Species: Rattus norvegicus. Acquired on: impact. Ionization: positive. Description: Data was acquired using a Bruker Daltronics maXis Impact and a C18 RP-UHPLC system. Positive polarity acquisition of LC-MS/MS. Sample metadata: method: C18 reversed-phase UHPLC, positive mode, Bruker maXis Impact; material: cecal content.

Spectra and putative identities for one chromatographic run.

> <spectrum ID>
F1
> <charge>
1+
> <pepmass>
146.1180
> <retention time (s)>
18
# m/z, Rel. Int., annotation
67.055, 52, C5H7+ (loss of C2H9NO2)
72.079, 58, 
84.044, 999, C4H6NO+ (loss of C3H10O)
84.081, 841, C5H10N+ (loss of C2H6O2)
84.960, 58, 
85.086, 95, 
87.044, 442, C4H7O2+ (loss of C3H9N)
102.055, 54, C4H8NO2+ (loss of C3H8)
112.111, 137, 
146.118, 217, C7H16NO2+ precursor
Annotation: Composition C7H16NO2+; not identified further.

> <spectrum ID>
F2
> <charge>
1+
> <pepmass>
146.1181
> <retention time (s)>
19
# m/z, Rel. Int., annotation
72.081, 189, C4H10N+ (loss of C3H6O2)
84.045, 943, C4H6NO+ (loss of C3H10O)
84.081, 999, C5H10N+ (loss of C2H6O2)
84.960, 50, 
85.087, 82, 
87.044, 175, C4H7O2+ (loss of C3H9N)
88.045, 42, 
98.096, 67, C6H12N+ (loss of CH4O2)
112.112, 116, 
146.119, 130, C7H16NO2+ precursor
Annotation: Composition C7H16NO2+; not identified further.

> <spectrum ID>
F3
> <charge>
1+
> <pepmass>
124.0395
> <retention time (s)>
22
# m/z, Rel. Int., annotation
78.034, 412, C5H4N+ (loss of CH2O2)
79.040, 91, 
80.049, 499, C5H6N+ (loss of CO2)
81.052, 60, 
96.044, 388, C5H6NO+ (loss of CO)
97.047, 36, 
106.029, 38, C6H4NO+ (loss of H2O)
122.024, 30, 
124.040, 999, C6H6NO2+ precursor
Annotation: Level 2: nicotinic acid | C6H5NO2 | [M+H]+ | OC(=O)c1cccnc1 The spectrum does not separate it from Isonicotinic acid (O=C(O)c1ccncc1). (Organoheterocyclic compounds > Pyridines and derivatives)

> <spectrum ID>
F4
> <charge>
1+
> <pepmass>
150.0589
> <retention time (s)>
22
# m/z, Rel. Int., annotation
61.012, 173, C2H5S+ (loss of C3H7NO2)
74.022, 43, 
82.042, 55, 
84.044, 999, C4H6NO+ (loss of CH6OS)
85.029, 70, C4H5O2+ (loss of CH7NS)
85.049, 96, 
85.086, 52, 
86.988, 60, 
87.025, 91, C4H7S+ (loss of CH5NO2)
102.055, 80, C4H8NO2+ (loss of CH4S)
104.052, 52, C4H10NS+ (loss of CH2O2)
105.004, 64, 
106.065, 61, 
109.052, 104, 
110.035, 636, 
128.985, 42, 
133.033, 82, 
136.013, 143, 
150.058, 44, C5H12NO2S+ precursor
Annotation: Composition C5H12NO2S+; not identified further. Class: Carboxylic acids and derivatives.

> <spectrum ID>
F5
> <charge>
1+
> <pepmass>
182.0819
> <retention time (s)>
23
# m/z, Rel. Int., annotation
77.038, 53, C6H5+
91.054, 999, C7H7+ (loss of C2H5NO3)
92.058, 56, 
93.058, 37, 
95.050, 381, C6H7O+ (loss of C3H5NO2)
96.048, 38, 
97.968, 33, 
103.053, 34, 
105.044, 141, 
107.049, 183, C7H7O+ (loss of C2H5NO2)
109.063, 75, 
113.964, 70, 
118.043, 50, 
118.064, 55, 
119.050, 710, C8H7O+ (loss of CH5NO2)
120.053, 110, 
121.062, 38, 
123.044, 783, C7H7O2+ (loss of C2H5NO)
123.092, 38, 
124.043, 86, 
131.974, 49, 
136.021, 59, 
136.052, 241, 
136.076, 883, C8H10NO+ (loss of CH2O2)
137.050, 77, 
137.079, 124, 
138.058, 45, 
147.045, 89, C9H7O2+ (loss of H2O + NH3)
Annotation: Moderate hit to Tyrosine, C(N)(Cc1ccc(O)cc1)C(=O)O; C9H11NO3 as [M+H]+. The formula is firmer than the structure. (Organic acids and derivatives / Carboxylic acids and derivatives)

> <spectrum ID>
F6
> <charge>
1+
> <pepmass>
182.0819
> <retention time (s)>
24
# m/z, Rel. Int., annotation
77.039, 49, C6H5+ phenyl
91.054, 999, C7H7+ benzyl/tropylium
92.057, 81, 
95.049, 473, C6H7O+ (*c1ccc(O)cc1)
96.047, 51, 
97.969, 44, 
103.055, 45, C8H7+ (loss of CH5NO3)
105.044, 144, 
107.049, 148, C7H7O+ hydroxybenzyl
109.064, 57, C7H9O+ (*Cc1ccc(O)cc1)
118.064, 69, 
119.049, 549, C8H7O+ (loss of CH5NO2)
120.053, 73, 
123.044, 559, C7H7O2+ (loss of C2H5NO)
124.045, 50, 
135.069, 32, 
136.022, 39, 
136.053, 65, 
136.076, 780, C8H10NO+ tyrosine immonium
137.079, 63, 
138.057, 65, 
147.045, 90, 
165.058, 35, 
182.082, 48, C9H12NO3+ precursor
Annotation: Putatively Tyrosine (C9H11NO3, [M+H]+): NC(Cc1ccc(O)cc1)C(=O)O. (Organic acids and derivatives / Carboxylic acids and derivatives)

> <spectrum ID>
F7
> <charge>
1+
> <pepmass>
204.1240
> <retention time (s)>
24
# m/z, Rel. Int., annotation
72.082, 41, C4H10N+
84.081, 127, C5H10N+
85.028, 999, C4H5O2+ acylcarnitine marker
86.059, 31, 
98.058, 47, 
100.077, 35, 
110.977, 53, 
114.064, 43, 
114.090, 44, 
124.040, 47, C6H6NO2+ (loss of C3H12O2)
126.055, 52, C6H8NO2+ (loss of C3H10O2)
128.070, 43, C6H10NO2+ (loss of C3H8O2)
133.008, 33, 
136.051, 32, 
138.056, 43, C7H8NO2+ (loss of C2H10O2)
142.088, 71, 
144.066, 78, C6H10NO3+ (loss of C3H8O)
144.104, 106, 
145.050, 49, C6H9O4+ (*CC(CC(=O)O)OC(C)=O)
186.066, 36, 
186.118, 32, 
202.115, 41, 
204.123, 41, C9H18NO4+ precursor
Annotation: Best structure, with high confidence: Acetylcarnitine, CC(=O)OC(CC(=O)O)C[N+](C)(C)C (C9H18NO4, [M]+).
Possible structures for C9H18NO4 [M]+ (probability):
Acetylcarnitine, CC(=O)OC(CC(=O)O)C[N+](C)(C)C 0.92
none of these 0.08

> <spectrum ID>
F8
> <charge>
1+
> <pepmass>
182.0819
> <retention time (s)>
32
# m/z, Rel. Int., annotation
77.039, 66, C6H5+ phenyl
91.054, 999, C7H7+ benzyl/tropylium
92.057, 95, 
95.049, 511, C6H7O+ (*c1ccc(O)cc1)
96.047, 70, 
105.045, 100, 
107.049, 163, C7H7O+ hydroxybenzyl
109.065, 50, C7H9O+ (*Cc1ccc(O)cc1)
113.964, 30, 
118.066, 76, C8H8N+ (loss of CH2O2 + H2O)
119.049, 728, C8H7O+ (loss of CH5NO2)
120.051, 45, 
123.044, 566, C7H7O2+ (loss of C2H5NO)
124.048, 45, 
136.076, 847, C8H10NO+ tyrosine immonium
137.079, 45, 
138.055, 39, 
147.044, 79, C9H7O2+ (loss of H2O + NH3)
156.068, 32, 
165.056, 41, C9H9O3+ (loss of NH3)
Annotation: Putatively Tyrosine (C9H11NO3, [M+H]+): NC(Cc1ccc(O)cc1)C(=O)O. Belongs to Carboxylic acids and derivatives.

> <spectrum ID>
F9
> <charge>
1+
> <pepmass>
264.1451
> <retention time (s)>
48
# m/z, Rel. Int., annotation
86.096, 151, C5H12N+
87.032, 90, 
98.096, 90, C6H12N+
99.043, 30, 
101.062, 31, 
108.045, 37, 
126.055, 40, C6H8NO2+
128.108, 115, 
131.058, 266, 
132.105, 40, 
136.035, 35, 
136.060, 96, C4H10NO4+
144.067, 39, 
156.104, 31, 
164.106, 55, C10H14NO+
182.118, 253, C10H16NO2+ (loss of CH6O4)
197.061, 69, 
200.128, 999, C10H18NO3+ (loss of CH2O2 + H2O)
201.130, 82, 
218.140, 48, 
228.123, 250, C11H18NO4+ (loss of 2 H2O)
246.136, 95, 
Annotation: Likely formula C11H21NO6 ([M+H]+, ion C11H22NO6+). Class: Carboxylic acids and derivatives.
Possible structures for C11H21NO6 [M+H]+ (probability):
CC(C)CC(NCC(=O)C(O)C(O)CO)C(=O)O 0.19
CC(C)CC(NCC1(O)OCC(O)C1O)C(=O)O (in silico) 0.16
none of these 0.65

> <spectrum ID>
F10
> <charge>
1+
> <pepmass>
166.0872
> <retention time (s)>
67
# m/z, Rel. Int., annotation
77.039, 45, 
79.054, 39, C6H7+ (*c1ccccc1)
84.960, 122, 
91.055, 80, C7H7+ benzyl/tropylium
93.070, 78, C7H9+ (*Cc1ccccc1)
95.049, 51, C6H7O+ (loss of C3H5NO)
103.054, 631, C8H7+ (loss of CH5NO2)
104.058, 60, 
105.044, 97, 
120.081, 999, C8H10N+ phenylalanine immonium
121.084, 84, 
Annotation: C9H11NO2, seen as [M+H]+. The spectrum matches Phenylalanine, NC(Cc1ccccc1)C(=O)O (MSI level 2). Class: Carboxylic acids and derivatives.

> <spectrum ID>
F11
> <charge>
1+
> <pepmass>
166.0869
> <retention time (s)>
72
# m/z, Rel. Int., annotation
77.039, 46, 
79.054, 48, C6H7+ (*c1ccccc1)
91.054, 74, C7H7+ benzyl/tropylium
93.070, 57, C7H9+ (*Cc1ccccc1)
95.049, 55, C6H7O+ (loss of C3H5NO)
103.054, 759, C8H7+ (loss of CH5NO2)
104.058, 66, 
105.045, 125, 
120.081, 999, C8H10N+ phenylalanine immonium
121.084, 92, 
Annotation: Level 2: Phenylalanine | C9H11NO2 | [M+H]+ | NC(Cc1ccccc1)C(=O)O. Class: Organic acids and derivatives > Carboxylic acids and derivatives.

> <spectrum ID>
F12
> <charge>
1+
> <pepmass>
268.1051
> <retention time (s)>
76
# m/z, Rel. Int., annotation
84.080, 45, C5H10N+
120.081, 149, C8H10N+
134.096, 61, 
135.031, 90, C5H3N4O+
136.062, 209, C5H6N5+
137.046, 355, C5H5N4O+
150.053, 66, 
152.057, 999, C5H6N5O+
153.041, 74, C5H5N4O2+
153.062, 100, 
157.062, 46, 
164.072, 63, 
208.064, 71, 
Annotation: Likely formula C10H13N5O4 ([M+H]+, ion C10H14N5O4+).

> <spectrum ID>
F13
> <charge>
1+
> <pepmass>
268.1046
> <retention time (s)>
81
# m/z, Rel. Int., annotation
84.081, 67, C5H10N+
110.036, 56, 
120.081, 130, C8H10N+
135.030, 94, C5H3N4O+
136.062, 41, C5H6N5+
137.046, 206, C5H5N4O+
138.049, 32, 
150.055, 50, C8H8NO2+
152.057, 999, C5H6N5O+
153.041, 155, C5H5N4O2+
153.060, 71, 
164.069, 57, 
176.069, 45, 
Annotation: Likely formula C10H13N5O4 ([M+H]+, ion C10H14N5O4+).

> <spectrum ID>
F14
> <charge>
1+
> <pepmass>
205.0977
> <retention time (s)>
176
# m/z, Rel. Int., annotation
84.080, 41, 
91.055, 87, C7H7+
115.054, 150, C9H7+ (loss of C2H6N2O2)
117.057, 153, C8H7N+•
118.066, 980, C8H8N+ (*c1c[nH]c2ccccc12)
119.069, 73, 
130.065, 186, C9H8N+ indolylmethyl (quinolinium)
132.080, 235, C9H10N+ (*Cc1c[nH]c2ccccc12)
133.078, 31, 
142.065, 269, C10H8N+ (loss of CH5NO2)
143.073, 447, C10H9N+•
144.049, 36, 
144.081, 508, C10H10N+ (loss of CH3NO2)
145.083, 60, 
146.061, 999, C9H8NO+ (loss of C2H5NO)
147.064, 72, 
159.092, 178, C10H11N2+ tryptophan immonium
160.075, 72, 
170.061, 175, 
188.072, 158, C11H10NO2+ (loss of NH3)
Annotation: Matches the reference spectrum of Tryptophan. Formula C11H12N2O2, ion [M+H]+, structure NC(Cc1c[nH]c2ccccc12)C(=O)O. (Organoheterocyclic compounds > Indoles and derivatives)

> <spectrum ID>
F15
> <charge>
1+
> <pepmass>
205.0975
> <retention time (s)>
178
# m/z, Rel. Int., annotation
91.055, 65, C7H7+
115.054, 182, C9H7+ (loss of C2H6N2O2)
116.058, 39, 
117.058, 110, 
118.065, 924, C8H8N+ (*c1c[nH]c2ccccc12)
119.068, 66, 
130.065, 143, C9H8N+ indolylmethyl (quinolinium)
132.081, 278, C9H10N+ (*Cc1c[nH]c2ccccc12)
142.066, 225, C10H8N+ (loss of CH5NO2)
143.073, 487, C10H9N+•
144.082, 409, C10H10N+ (loss of CH3NO2)
145.083, 43, 
146.060, 999, C9H8NO+ (loss of C2H5NO)
147.063, 99, 
155.060, 37, 
159.092, 154, C10H11N2+ tryptophan immonium
160.076, 43, 
170.061, 193, C11H8NO+ (loss of H2O + NH3)
188.071, 137, C11H10NO2+ (loss of NH3)
Annotation: [M+H]+ of Tryptophan (C11H12N2O2); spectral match. NC(Cc1c[nH]c2ccccc12)C(=O)O. Belongs to Organoheterocyclic compounds / Indoles and derivatives.

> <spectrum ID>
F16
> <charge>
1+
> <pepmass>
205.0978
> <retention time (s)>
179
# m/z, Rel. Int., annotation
91.054, 70, C7H7+
115.054, 164, C9H7+ (loss of C2H6N2O2)
117.059, 127, 
118.065, 999, C8H8N+ (*c1c[nH]c2ccccc12)
119.068, 55, 
130.066, 182, C9H8N+ indolylmethyl (quinolinium)
132.081, 278, C9H10N+ (*Cc1c[nH]c2ccccc12)
142.065, 256, C10H8N+ (loss of CH5NO2)
143.073, 422, C10H9N+•
144.080, 498, C10H10N+ (loss of CH3NO2)
145.084, 35, 
146.061, 996, C9H8NO+ (loss of C2H5NO)
147.063, 94, 
155.063, 41, 
159.093, 177, 
160.077, 39, 
170.061, 159, C11H8NO+ (loss of H2O + NH3)
188.071, 150, C11H10NO2+ (loss of NH3)
Annotation: Level 2: Tryptophan | C11H12N2O2 | [M+H]+ | NC(Cc1c[nH]c2ccccc12)C(=O)O No standard was run, so an isomer is possible. Class: Indoles and derivatives.

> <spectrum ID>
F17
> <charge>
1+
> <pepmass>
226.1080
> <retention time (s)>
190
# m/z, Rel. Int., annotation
101.060, 31, 
126.055, 999, C6H8NO2+
127.040, 100, C6H7O3+ (loss of C5H9NO)
127.058, 52, 
208.098, 38, 
226.108, 270, C11H16NO4+ precursor
Annotation: Composition C11H16NO4+; not identified further.

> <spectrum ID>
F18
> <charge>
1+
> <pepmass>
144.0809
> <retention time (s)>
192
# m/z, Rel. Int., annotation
77.038, 33, C6H5+ (loss of C4H5N)
89.039, 39, C7H5+ (loss of C3H5N)
90.046, 65, C7H6+•
91.054, 250, C7H7+ (loss of C3H3N)
92.058, 19, 
103.055, 56, C8H7+ (loss of C2H3N)
105.045, 24, 
115.054, 581, C9H7+ (loss of CH3N)
116.058, 131, 
117.059, 372, 
118.065, 68, 
126.046, 18, 
127.053, 90, C10H7+ (loss of NH3)
128.053, 85, 
129.056, 32, 
142.066, 118, 
144.081, 999, C10H10N+ precursor
Annotation: Composition C10H10N+; not identified further. Class: Indoles and derivatives.

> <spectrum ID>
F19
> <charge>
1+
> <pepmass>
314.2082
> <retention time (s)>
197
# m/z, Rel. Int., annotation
70.065, 65, C4H8N+
84.044, 41, C4H6NO+
84.081, 140, C5H10N+
85.086, 38, 
86.097, 59, C5H12N+
95.060, 81, C5H7N2+
110.071, 999, C5H8N3+
111.073, 46, 
112.086, 61, C5H10N3+
116.071, 87, C5H10NO2+
120.080, 41, C8H10N+
129.102, 80, C6H13N2O+
130.088, 50, 
136.076, 58, C8H10NO+
152.107, 39, 
156.078, 279, C6H10N3O2+
164.072, 39, 
169.133, 73, 
173.130, 60, 
180.087, 42, 
207.115, 44, 
213.125, 56, C10H17N2O3+
240.185, 44, 
267.168, 53, 
268.203, 314, C14H26N3O2+ (loss of CH2O2)
269.190, 45, 
312.179, 54, 
314.207, 310, C15H28N3O4+ precursor
Annotation: Tentative composition C15H28N3O4+.

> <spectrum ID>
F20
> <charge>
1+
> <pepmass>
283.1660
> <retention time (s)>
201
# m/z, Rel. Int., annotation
83.061, 226, C4H7N2+
84.080, 56, 
101.060, 108, C5H9O2+
110.071, 68, 
114.066, 23, 
116.071, 23, 
129.103, 26, C6H13N2O+
136.061, 67, C4H10NO4+
137.068, 20, 
137.107, 21, 
150.092, 20, 
162.041, 32, 
162.094, 26, 
164.071, 18, 
165.102, 61, C9H13N2O+
180.101, 19, 
181.099, 33, 
182.081, 20, 
183.113, 601, C9H15N2O2+
184.116, 40, 
221.127, 23, 
281.151, 59, 
283.166, 999, C14H23N2O4+ precursor
Annotation: C14H23N2O4+ fits the precursor and fragments; [M+H]+ of C14H22N2O4. Structure not assigned.
